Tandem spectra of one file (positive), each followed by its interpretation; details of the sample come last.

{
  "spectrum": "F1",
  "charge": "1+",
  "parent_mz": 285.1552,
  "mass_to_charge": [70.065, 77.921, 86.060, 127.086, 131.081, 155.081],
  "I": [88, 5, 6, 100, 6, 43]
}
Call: Ion formula C12H21N4O4+; adduct and structure open. Likely class: Carboxylic acids and derivatives. May be an in-source fragment. Confidence 1.00. tR 627 s. Collision energy 35.
Fragment ions: 155.081: C7H11N2O2+; 131.081: C5H11N2O2+; 127.086: C6H11N2O+; 86.060: C4H8NO+; 70.065: C4H8N+

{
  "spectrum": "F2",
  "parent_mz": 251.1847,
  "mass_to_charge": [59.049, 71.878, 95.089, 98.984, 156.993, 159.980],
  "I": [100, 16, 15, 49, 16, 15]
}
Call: Unassigned. tR 627 s. Collision energy 35.

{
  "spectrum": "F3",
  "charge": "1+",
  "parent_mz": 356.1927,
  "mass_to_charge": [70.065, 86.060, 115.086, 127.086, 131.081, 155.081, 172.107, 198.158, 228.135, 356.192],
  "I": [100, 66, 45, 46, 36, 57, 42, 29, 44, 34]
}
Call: Likely formula C15H25N5O5 ([M+H]+, ion C15H26N5O5+). Likely class: Polypeptides. Confidence 0.91. tR 629 s. Collision energy 35.
Fragment ions: 356.192: precursor; 172.107: C7H14N3O2+; 155.081: C7H11N2O2+; 131.081: C5H11N2O2+; 127.086: C6H11N2O+; 115.086: C5H11N2O+; 86.060: C4H8NO+; 70.065: C4H8N+

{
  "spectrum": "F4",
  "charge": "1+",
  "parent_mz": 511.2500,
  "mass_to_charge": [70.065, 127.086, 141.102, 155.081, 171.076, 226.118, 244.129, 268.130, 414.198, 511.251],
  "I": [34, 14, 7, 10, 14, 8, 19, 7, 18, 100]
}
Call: Likely formula C22H34N6O8 ([M+H]+, ion C22H35N6O8+). Likely class: Polypeptides. Confidence 0.96. tR 629 s. Collision energy 35.
Possible structures for C22H34N6O8 [M+H]+ (probability): CC(NC(=O)C1CCCN1C(=O)CNC(=O)C1CC(O)CN1C(=O)C1CCCN1)C(=O)NCC(=O)O (in silico) (16%); other (84%)
Fragment ions: 511.251: precursor; 268.130: C14H20O5+•; 244.129: C10H18N3O4+; 226.118: C10H16N3O3+; 171.076: C7H11N2O3+; 155.081: C7H11N2O2+; 141.102: C7H13N2O+; 127.086: C6H11N2O+; 70.065: C4H8N+

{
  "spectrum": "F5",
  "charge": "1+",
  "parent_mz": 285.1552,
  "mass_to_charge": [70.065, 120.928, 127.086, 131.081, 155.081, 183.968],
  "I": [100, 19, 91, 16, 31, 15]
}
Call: Likely formula C12H20N4O4 ([M+H]+, ion C12H21N4O4+). Confidence 0.99. tR 630 s. Collision energy 35.
Possible structures for C12H20N4O4 [M+H]+ (probability): NCC(=O)N1CCCC1C(=O)N1CC(O)CC1C(N)=O (in silico) (14%); other (86%)
Fragment ions: 155.081: C7H11N2O2+; 131.081: C5H11N2O2+; 127.086: C6H11N2O+; 70.065: C4H8N+

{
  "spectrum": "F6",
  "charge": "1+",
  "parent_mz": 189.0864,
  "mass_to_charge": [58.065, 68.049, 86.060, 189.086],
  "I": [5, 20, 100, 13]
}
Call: Likely formula C7H12N2O4 ([M+H]+, ion C7H13N2O4+). Confidence 1.00. tR 631 s. Collision energy 35.
Possible structures for C7H12N2O4 [M+H]+ (probability): O=C(O)CNC(=O)C1CC(O)CN1 (46%); other (54%)
Fragment ions: 189.086: precursor; 86.060: C4H8NO+; 68.049: C4H6N+; 58.065: C3H8N+

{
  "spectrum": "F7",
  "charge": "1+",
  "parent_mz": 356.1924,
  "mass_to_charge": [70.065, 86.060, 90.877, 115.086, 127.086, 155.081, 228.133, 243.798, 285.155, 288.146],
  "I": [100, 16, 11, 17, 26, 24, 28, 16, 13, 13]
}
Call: Likely formula C15H25N5O5 ([M+H]+, ion C15H26N5O5+). Likely class: Polypeptides. Confidence 0.93. tR 635 s. Collision energy 35.
Fragment ions: 285.155: C12H21N4O4+ (loss of C3H5NO); 228.133: C10H18N3O3+; 155.081: C7H11N2O2+; 127.086: C6H11N2O+; 115.086: C5H11N2O+; 86.060: C4H8NO+; 70.065: C4H8N+

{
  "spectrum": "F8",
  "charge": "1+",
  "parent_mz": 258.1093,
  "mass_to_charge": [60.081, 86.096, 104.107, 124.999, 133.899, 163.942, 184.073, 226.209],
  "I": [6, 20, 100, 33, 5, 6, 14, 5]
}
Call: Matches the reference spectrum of Glycero-3-phosphocholine. Formula C8H21NO6P, ion [M]+, structure O=P(O)(OCC[N+](C)(C)C)OCC(O)CO. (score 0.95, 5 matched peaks). tR 638 s. Collision energy 35.
Fragment ions: 184.073: C5H15NO4P+ (loss of C3H6O2); 124.999: C2H6O4P+; 104.107: C5H14NO+; 86.096: C5H12N+; 60.081: C3H10N+

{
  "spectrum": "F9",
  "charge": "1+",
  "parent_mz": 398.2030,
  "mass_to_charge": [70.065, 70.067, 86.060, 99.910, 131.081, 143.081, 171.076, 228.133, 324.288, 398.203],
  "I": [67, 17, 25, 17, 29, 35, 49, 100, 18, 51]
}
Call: Likely formula C17H27N5O6 ([M+H]+, ion C17H28N5O6+). Likely class: Carboxylic acids and derivatives. Confidence 0.94. tR 638 s. Collision energy 35.
Fragment ions: 398.203: precursor; 228.133: C10H18N3O3+; 171.076: C7H11N2O3+; 143.081: C6H11N2O2+; 131.081: C5H11N2O2+; 86.060: C4H8NO+; 70.065: C4H8N+

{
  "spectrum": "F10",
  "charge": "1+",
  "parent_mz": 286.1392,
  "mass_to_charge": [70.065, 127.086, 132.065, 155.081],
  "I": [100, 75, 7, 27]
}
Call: Ion formula C12H20N3O5+; adduct and structure open. Confidence 1.00. tR 639 s. Collision energy 35.
Fragment ions: 155.081: C7H11N2O2+; 132.065: C5H10NO3+; 127.086: C6H11N2O+; 70.065: C4H8N+

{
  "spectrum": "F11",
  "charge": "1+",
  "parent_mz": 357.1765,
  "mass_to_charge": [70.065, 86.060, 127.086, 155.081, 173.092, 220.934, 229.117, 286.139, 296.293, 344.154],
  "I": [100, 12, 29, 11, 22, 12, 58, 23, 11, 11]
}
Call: Likely formula C15H24N4O6 ([M+H]+, ion C15H25N4O6+). Likely class: Polypeptides. Confidence 0.98. tR 639 s. Collision energy 35.
Possible structures for C15H24N4O6 [M+H]+ (probability): CC(N)C(=O)NCC(=O)N1CCCC1C(=O)N1CC(O)CC1C(=O)O (in silico) (10%); other (90%)
Fragment ions: 286.139: C12H20N3O5+ (loss of C3H5NO); 229.117: C10H17N2O4+; 173.092: C7H13N2O3+; 155.081: C7H11N2O2+; 127.086: C6H11N2O+; 86.060: C4H8NO+; 70.065: C4H8N+

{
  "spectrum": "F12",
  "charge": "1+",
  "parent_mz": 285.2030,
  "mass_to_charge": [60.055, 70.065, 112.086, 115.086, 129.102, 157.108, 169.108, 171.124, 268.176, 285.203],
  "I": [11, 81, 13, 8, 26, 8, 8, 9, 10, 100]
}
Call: Likely formula C12H24N6O2 ([M+H]+, ion C12H25N6O2+). Likely class: Carboxylic acids and derivatives. Confidence 0.97. tR 642 s. Collision energy 35.
Possible structures for C12H24N6O2 [M+H]+ (probability): NC(N)=NCCCC(N)C(=O)NCC(=O)N1CCCC1 (in silico) (22%); other (78%)
Fragment ions: 285.203: precursor; 268.176: C12H22N5O2+ (loss of NH3); 171.124: C7H15N4O+; 169.108: C7H13N4O+; 157.108: C6H13N4O+; 129.102: C6H13N2O+; 115.086: C5H11N2O+; 112.086: C5H10N3+; 70.065: C4H8N+

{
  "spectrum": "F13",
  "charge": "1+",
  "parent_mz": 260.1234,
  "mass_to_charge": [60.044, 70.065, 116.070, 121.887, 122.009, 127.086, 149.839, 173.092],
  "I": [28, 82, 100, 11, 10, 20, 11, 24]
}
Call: Ion formula C10H18N3O5+; adduct and structure open. Likely class: Polypeptides. May be an in-source fragment. Confidence 1.00. tR 644 s. Collision energy 35.
Fragment ions: 173.092: C7H13N2O3+ (loss of C3H5NO2); 127.086: C6H11N2O+; 122.009: C2H4NO5+; 116.070: C5H10NO2+; 70.065: C4H8N+; 60.044: C2H6NO+

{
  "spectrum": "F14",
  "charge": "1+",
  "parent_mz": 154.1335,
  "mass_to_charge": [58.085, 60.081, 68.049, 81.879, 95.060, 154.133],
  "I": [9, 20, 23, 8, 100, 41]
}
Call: Ion formula C8H16N3+; adduct and structure open. May be an in-source fragment. Confidence 1.00. tR 647 s. Collision energy 35.
Fragment ions: 154.133: precursor; 95.060: C5H7N2+ (loss of C3H9N); 68.049: C4H6N+ (loss of C4H10N2); 60.081: C3H10N+ (loss of C5H6N2)

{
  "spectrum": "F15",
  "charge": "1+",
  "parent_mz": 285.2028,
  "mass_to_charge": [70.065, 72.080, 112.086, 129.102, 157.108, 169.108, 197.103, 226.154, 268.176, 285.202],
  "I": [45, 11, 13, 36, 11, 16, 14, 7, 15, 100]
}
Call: Likely formula C12H24N6O2 ([M+H]+, ion C12H25N6O2+). Likely class: Carboxylic acids and derivatives. Confidence 1.00. tR 647 s. Collision energy 35.
Possible structures for C12H24N6O2 [M+H]+ (probability): NC(N)=NCCCC(N)C(=O)NCC(=O)N1CCCC1 (in silico) (22%); other (78%)
Fragment ions: 285.202: precursor; 268.176: C12H22N5O2+ (loss of NH3); 226.154: C11H20N3O2+ (loss of CH5N3); 197.103: C8H13N4O2+ (loss of C4H12N2); 169.108: C7H13N4O+; 157.108: C6H13N4O+; 129.102: C6H13N2O+; 112.086: C5H10N3+; 72.080: C4H10N+; 70.065: C4H8N+

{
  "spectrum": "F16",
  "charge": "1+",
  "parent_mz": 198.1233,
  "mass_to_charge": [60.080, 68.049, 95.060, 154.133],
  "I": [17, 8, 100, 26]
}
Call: Ion formula C9H16N3O2+; adduct and structure open. Likely class: Carboxylic acids and derivatives. Confidence 1.00. tR 648 s. Collision energy 35.
Fragment ions: 154.133: C8H16N3+ (loss of CO2); 95.060: C5H7N2+; 68.049: C4H6N+; 60.080: C3H10N+

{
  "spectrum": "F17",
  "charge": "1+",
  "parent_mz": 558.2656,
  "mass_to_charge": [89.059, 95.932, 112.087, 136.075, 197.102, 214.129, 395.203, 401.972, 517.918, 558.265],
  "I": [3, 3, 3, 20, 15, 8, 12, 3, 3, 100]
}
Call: Likely formula C26H35N7O7 ([M+H]+, ion C26H36N7O7+). Likely class: Polypeptides. Confidence 0.95. tR 649 s. Collision energy 35.
Fragment ions: 558.265: precursor; 395.203: C17H27N6O5+; 214.129: C8H16N5O2+; 136.075: C8H10NO+; 112.087: C5H10N3+

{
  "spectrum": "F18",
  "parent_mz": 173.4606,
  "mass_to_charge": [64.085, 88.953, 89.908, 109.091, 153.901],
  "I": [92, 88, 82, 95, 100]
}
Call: Unknown. tR 650 s. Collision energy 35.

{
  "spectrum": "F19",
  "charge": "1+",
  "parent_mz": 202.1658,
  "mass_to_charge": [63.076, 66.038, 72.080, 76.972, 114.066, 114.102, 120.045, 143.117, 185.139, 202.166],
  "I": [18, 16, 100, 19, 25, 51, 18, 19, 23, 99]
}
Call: Likely formula C8H19N5O ([M+H]+, ion C8H20N5O+). Confidence 0.94. tR 651 s. Collision energy 35.
Possible structures for C8H19N5O [M+H]+ (probability): N=C(N)NCCCCNC(=O)CCN (in silico) (6%); 2-amino-N-[4-(diaminomethylideneamino)butyl]propanamide, CC(N)C(=O)NCCCCN=C(N)N (in silico) (4%); CNCC(=O)NCCCCNC(=N)N (in silico) (4%); other (86%)
Fragment ions: 202.166: precursor; 185.139: C8H17N4O+ (loss of NH3); 143.117: C7H15N2O+ (loss of CH5N3); 114.102: C5H12N3+ (loss of C3H8N2O); 114.066: C4H8N3O+ (loss of C4H12N2); 72.080: C4H10N+

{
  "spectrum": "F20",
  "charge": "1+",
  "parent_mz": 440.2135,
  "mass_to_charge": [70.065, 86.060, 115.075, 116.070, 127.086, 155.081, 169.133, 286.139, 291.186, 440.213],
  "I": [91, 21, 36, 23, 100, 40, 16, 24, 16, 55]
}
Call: Likely formula C19H29N5O7 ([M+H]+, ion C19H30N5O7+). Confidence 0.94. tR 651 s. Collision energy 35.
Possible structures for C19H29N5O7 [M+H]+ (probability): NCC(=O)N1CCCC1C(=O)N1CC(O)CC1C(=O)NCC(=O)N1CCCC1C(=O)O (48%); other (52%)
Fragment ions: 440.213: precursor; 286.139: C12H20N3O5+; 169.133: C9H17N2O+; 155.081: C7H11N2O2+; 127.086: C6H11N2O+; 116.070: C5H10NO2+; 115.075: C6H11O2+; 86.060: C4H8NO+; 70.065: C4H8N+

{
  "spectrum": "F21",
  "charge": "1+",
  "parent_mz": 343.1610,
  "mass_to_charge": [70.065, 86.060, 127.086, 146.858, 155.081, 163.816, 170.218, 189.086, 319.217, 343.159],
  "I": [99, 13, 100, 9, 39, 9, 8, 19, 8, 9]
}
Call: Likely formula C14H22N4O6 ([M+H]+, ion C14H23N4O6+). Likely class: Carboxylic acids and derivatives. Confidence 0.99. tR 654 s. Collision energy 35.
Possible structures for C14H22N4O6 [M+H]+ (probability): NCC(=O)N1CCCC1C(=O)N1CC(O)CC1C(=O)NCC(=O)O (in silico) (20%); other (80%)
Fragment ions: 343.159: precursor; 189.086: C7H13N2O4+; 155.081: C7H11N2O2+; 127.086: C6H11N2O+; 86.060: C4H8NO+; 70.065: C4H8N+

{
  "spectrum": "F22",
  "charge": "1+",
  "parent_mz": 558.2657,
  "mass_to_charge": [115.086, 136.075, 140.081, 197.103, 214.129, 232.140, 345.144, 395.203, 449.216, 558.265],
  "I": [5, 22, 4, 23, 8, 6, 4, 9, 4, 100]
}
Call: Likely formula C26H35N7O7 ([M+H]+, ion C26H36N7O7+). Likely class: Polypeptides. Confidence 0.94. tR 655 s. Collision energy 35.
Possible structures for C26H35N7O7 [M+H]+ (probability): N=C(N)NCCCC(NC(=O)CN)C(=O)NC(Cc1ccc(O)cc1)C(=O)NC(Cc1ccc(O)cc1)C(=O)O (in silico) (13%); other (87%)
Fragment ions: 558.265: precursor; 449.216: C25H29N4O4+; 345.144: C18H21N2O5+; 232.140: C8H18N5O3+; 214.129: C8H16N5O2+; 197.103: C8H13N4O2+; 140.081: C6H10N3O+; 136.075: C8H10NO+; 115.086: C5H11N2O+

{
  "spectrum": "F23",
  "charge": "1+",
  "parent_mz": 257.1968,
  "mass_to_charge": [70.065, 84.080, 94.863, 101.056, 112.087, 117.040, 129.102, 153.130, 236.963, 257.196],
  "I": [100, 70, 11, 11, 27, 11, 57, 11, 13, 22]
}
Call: Ion formula C12H25N4O2+; adduct and structure open. Likely class: Carboxylic acids and derivatives. Confidence 1.00. tR 656 s. Collision energy 35.
Fragment ions: 257.196: precursor; 129.102: C6H13N2O+; 112.087: C5H10N3+; 84.080: C5H10N+; 70.065: C4H8N+

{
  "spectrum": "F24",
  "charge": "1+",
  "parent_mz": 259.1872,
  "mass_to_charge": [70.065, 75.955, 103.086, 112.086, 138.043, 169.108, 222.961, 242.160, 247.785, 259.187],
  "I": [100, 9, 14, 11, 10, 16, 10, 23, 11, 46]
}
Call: Likely formula C10H22N6O2 ([M+H]+, ion C10H23N6O2+). Likely class: Carboxylic acids and derivatives. Confidence 0.96. tR 658 s. Collision energy 35.
Possible structures for C10H22N6O2 [M+H]+ (probability): CCNC(=O)CNC(=O)C(N)CCCN=C(N)N (in silico) (10%); other (90%)
Fragment ions: 259.187: precursor; 242.160: C10H20N5O2+ (loss of NH3); 169.108: C7H13N4O+ (loss of C3H10N2O); 112.086: C5H10N3+; 103.086: C4H11N2O+; 70.065: C4H8N+

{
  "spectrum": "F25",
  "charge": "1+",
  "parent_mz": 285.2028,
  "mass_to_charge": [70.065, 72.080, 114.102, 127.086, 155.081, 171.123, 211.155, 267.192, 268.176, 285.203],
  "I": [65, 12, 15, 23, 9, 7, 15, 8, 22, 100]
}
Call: Likely formula C12H24N6O2 ([M+H]+, ion C12H25N6O2+). Likely class: Carboxylic acids and derivatives. Confidence 0.99. tR 658 s. Collision energy 35.
Possible structures for C12H24N6O2 [M+H]+ (probability): N=C(N)NCCCCNC(=O)C1CCCN1C(=O)CN (in silico) (22%); other (78%)
Fragment ions: 285.203: precursor; 268.176: C12H22N5O2+ (loss of NH3); 267.192: C12H23N6O+ (loss of H2O); 211.155: C10H19N4O+ (loss of C2H6N2O); 171.123: C7H15N4O+; 155.081: C7H11N2O2+; 127.086: C6H11N2O+; 114.102: C5H12N3+; 72.080: C4H10N+; 70.065: C4H8N+

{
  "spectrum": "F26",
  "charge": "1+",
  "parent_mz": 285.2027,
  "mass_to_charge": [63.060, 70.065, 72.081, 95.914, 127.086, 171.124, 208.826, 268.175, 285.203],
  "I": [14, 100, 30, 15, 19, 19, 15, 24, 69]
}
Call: Likely formula C12H24N6O2 ([M+H]+, ion C12H25N6O2+). Confidence 0.94. tR 662 s. Collision energy 35.
Possible structures for C12H24N6O2 [M+H]+ (probability): N=C(N)NCCCCNC(=O)C1CCCN1C(=O)CN (in silico) (22%); other (78%)
Fragment ions: 285.203: precursor; 127.086: C6H11N2O+; 72.081: C4H10N+; 70.065: C4H8N+

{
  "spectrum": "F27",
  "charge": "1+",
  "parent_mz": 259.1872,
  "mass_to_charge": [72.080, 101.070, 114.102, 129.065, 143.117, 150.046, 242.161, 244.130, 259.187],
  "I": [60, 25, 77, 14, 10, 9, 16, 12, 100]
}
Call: Likely formula C10H22N6O2 ([M+H]+, ion C10H23N6O2+). Likely class: Carboxylic acids and derivatives. Confidence 0.84. tR 669 s. Collision energy 35.
Fragment ions: 259.187: precursor; 242.161: C10H20N5O2+ (loss of NH3); 143.117: C7H15N2O+; 129.065: C5H9N2O2+; 114.102: C5H12N3+; 101.070: C4H9N2O+; 72.080: C4H10N+

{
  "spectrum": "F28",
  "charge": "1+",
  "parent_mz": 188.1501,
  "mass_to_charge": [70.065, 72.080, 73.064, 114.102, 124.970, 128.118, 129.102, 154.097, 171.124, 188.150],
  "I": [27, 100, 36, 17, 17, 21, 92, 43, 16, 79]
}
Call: Likely formula C7H17N5O ([M+H]+, ion C7H18N5O+). Likely class: Carboxylic acids and derivatives. Confidence 0.95. tR 671 s. Collision energy 35.
Possible structures for C7H17N5O [M+H]+ (probability): N=C(N)NCCCCNC(=O)CN (in silico) (12%); N=C(N)NCC(=O)NCCCCN (in silico) (10%); other (78%)
Fragment ions: 188.150: precursor; 171.124: C7H15N4O+ (loss of NH3); 129.102: C6H13N2O+ (loss of CH5N3); 128.118: C6H14N3+ (loss of CH4N2O); 114.102: C5H12N3+ (loss of C2H6N2O); 73.064: C4H9O+; 72.080: C4H10N+; 70.065: C4H8N+

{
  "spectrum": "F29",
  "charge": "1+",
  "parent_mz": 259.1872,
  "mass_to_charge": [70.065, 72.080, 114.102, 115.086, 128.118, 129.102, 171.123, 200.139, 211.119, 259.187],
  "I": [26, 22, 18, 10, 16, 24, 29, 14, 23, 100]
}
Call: Likely formula C10H22N6O2 ([M+H]+, ion C10H23N6O2+). Likely class: Carboxylic acids and derivatives. Confidence 0.97. tR 674 s. Collision energy 35.
Fragment ions: 259.187: precursor; 200.139: C9H18N3O2+ (loss of CH5N3); 171.123: C7H15N4O+ (loss of C3H8N2O); 129.102: C6H13N2O+; 128.118: C6H14N3+; 115.086: C5H11N2O+; 114.102: C5H12N3+; 72.080: C4H10N+; 70.065: C4H8N+

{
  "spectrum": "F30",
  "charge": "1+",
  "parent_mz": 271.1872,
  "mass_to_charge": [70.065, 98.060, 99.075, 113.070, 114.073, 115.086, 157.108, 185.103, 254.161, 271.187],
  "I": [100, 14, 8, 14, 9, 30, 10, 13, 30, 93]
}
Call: Likely formula C11H22N6O2 ([M+H]+, ion C11H23N6O2+). Likely class: Carboxylic acids and derivatives. Confidence 0.94. tR 675 s. Collision energy 35.
Possible structures for C11H22N6O2 [M+H]+ (probability): NC(N)=NCCCC(N)C(=O)NC(=O)C1CCCN1 (in silico) (6%); N=C(N)NCCCC(NC(=O)C1CCCN1)C(N)=O (in silico) (5%); other (89%)
Fragment ions: 271.187: precursor; 254.161: C11H20N5O2+ (loss of NH3); 185.103: C7H13N4O2+ (loss of C4H10N2); 157.108: C6H13N4O+; 115.086: C5H11N2O+; 113.070: C5H9N2O+; 98.060: C5H8NO+; 70.065: C4H8N+

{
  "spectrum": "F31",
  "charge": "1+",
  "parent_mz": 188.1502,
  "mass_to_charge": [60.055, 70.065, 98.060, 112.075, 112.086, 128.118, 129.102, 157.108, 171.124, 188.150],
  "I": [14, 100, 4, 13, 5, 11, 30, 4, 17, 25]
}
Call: Ion formula C7H18N5O+; adduct and structure open. Likely class: Carboxylic acids and derivatives. Confidence 1.00. tR 677 s. Collision energy 35.
Fragment ions: 188.150: precursor; 171.124: C7H15N4O+ (loss of NH3); 157.108: C6H13N4O+ (loss of CH5N); 129.102: C6H13N2O+ (loss of CH5N3); 128.118: C6H14N3+ (loss of CH4N2O); 112.086: C5H10N3+ (loss of C2H8N2O); 98.060: C5H8NO+ (loss of C2H10N4); 70.065: C4H8N+

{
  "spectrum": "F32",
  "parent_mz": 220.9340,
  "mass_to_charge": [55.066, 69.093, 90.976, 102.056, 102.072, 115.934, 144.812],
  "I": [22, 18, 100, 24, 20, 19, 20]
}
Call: Not annotated. tR 682 s. Collision energy 35.

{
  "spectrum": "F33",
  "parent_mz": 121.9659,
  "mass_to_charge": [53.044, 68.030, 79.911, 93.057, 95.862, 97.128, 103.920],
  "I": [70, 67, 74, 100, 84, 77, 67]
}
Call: Unassigned. tR 684 s. Collision energy 35.

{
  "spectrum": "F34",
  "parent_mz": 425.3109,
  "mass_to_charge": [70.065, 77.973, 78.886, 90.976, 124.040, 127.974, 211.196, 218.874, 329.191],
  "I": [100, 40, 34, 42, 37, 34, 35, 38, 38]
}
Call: Unassigned. tR 690 s. Collision energy 35.

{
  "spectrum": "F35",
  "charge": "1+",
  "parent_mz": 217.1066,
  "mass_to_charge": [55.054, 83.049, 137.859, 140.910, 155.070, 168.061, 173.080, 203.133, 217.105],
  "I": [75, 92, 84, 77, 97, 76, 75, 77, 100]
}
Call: Ion formula C10H17O5+; adduct and structure open. May be an in-source fragment. Confidence 0.95. tR 691 s. Collision energy 35.
Fragment ions: 217.105: precursor; 173.080: C8H13O4+ (loss of C2H4O); 155.070: C8H11O3+ (loss of C2H6O2); 83.049: C5H7O+; 55.054: C4H7+

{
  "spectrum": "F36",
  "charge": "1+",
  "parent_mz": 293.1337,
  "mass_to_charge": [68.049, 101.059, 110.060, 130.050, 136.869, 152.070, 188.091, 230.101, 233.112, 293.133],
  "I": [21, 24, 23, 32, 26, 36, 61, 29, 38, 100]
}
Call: C11H21N2O7+ fits the precursor and fragments; [M+H]+ of C11H20N2O7. Structure not assigned. tR 698 s. Collision energy 35.
Fragment ions: 293.133: precursor; 233.112: C9H17N2O5+ (loss of C2H4O2); 230.101: C10H16NO5+ (loss of CH5NO2); 188.091: C8H14NO4+; 152.070: C8H10NO2+; 130.050: C5H8NO3+; 110.060: C6H8NO+; 101.059: C5H9O2+; 68.049: C4H6N+

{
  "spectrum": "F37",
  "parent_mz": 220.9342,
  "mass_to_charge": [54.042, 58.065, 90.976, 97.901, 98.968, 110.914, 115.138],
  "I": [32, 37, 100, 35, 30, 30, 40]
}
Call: Unknown. tR 703 s. Collision energy 35.

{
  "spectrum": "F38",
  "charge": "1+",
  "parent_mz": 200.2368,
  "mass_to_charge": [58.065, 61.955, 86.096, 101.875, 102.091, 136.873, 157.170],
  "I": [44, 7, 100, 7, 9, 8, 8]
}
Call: Ion formula C13H30N+; adduct and structure open. Likely class: Organonitrogen compounds. Confidence 1.00. tR 707 s. Collision energy 35.
Possible structures for C13H30N [M]+ (probability): diethyl-methyl-octylazanium, CCCCCCCC[N+](C)(CC)CC (10%); triethyl(heptyl)azanium, CCCCCCC[N+](CC)(CC)CC (4%); other (86%)
Fragment ions: 86.096: C5H12N+; 58.065: C3H8N+

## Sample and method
Source: Homo sapiens
Instrument: Obitrap ID-X Tribrid
Clinical group: deceased body donor
Decomposition stage: Skeletonised
Time: 790 days post-mortem
Method: HILIC, positive ESI, metabolomics
Material: tibial bone
Dataset: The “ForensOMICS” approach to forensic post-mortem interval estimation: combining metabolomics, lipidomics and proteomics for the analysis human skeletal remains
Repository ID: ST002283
